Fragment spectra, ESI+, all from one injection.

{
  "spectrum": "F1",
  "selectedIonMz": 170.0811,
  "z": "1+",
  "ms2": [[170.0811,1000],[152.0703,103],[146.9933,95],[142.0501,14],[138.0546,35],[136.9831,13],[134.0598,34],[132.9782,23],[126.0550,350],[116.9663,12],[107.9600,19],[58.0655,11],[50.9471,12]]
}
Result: Ion C8H12NO3+, likely [M+H]+ of C8H11NO3; structure open. (p = 0.74). tR 0.4 min.
Assigned peaks: 170.0811 C8H12NO3+ (precursor) | 152.0703 C8H10NO2+ | 138.0546 C7H8NO2+ | 134.0598 C8H8NO+ | 126.0550 C6H8NO2+

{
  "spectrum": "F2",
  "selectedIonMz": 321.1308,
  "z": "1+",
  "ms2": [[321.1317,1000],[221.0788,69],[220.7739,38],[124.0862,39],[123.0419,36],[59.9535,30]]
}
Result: Ion formula C15H22NaO6+; adduct and structure open. (p = 0.94). tR 2.7 min.
Possible structures for C15H22O6 [M+Na]+ (probability): Phomopsolidone B, CC=C(C)C(=O)OC(C=CC(O)C(C)O)C1CCC(=O)O1, p=0.24 | 6,7-dihydrophomopsolide B, CC=C(C)C(=O)OC1C=CC(=O)OC1CCC(O)C(C)O, p=0.07 | CC=C(C)C(=O)OC1CCC(=O)OC1C=CC(O)C(C)O, p=0.05 | other, p=0.64
Assigned peaks: 321.1317 C15H22NaO6+ (precursor) | 221.0788 C10H14NaO4+ | 123.0419 C5H8NaO2+

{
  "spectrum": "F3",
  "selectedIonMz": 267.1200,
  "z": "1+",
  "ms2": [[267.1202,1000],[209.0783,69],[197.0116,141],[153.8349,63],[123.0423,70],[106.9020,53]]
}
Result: Not annotated. tR 1.8 min.

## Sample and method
Mass spectrometer: Q Exactive
Sample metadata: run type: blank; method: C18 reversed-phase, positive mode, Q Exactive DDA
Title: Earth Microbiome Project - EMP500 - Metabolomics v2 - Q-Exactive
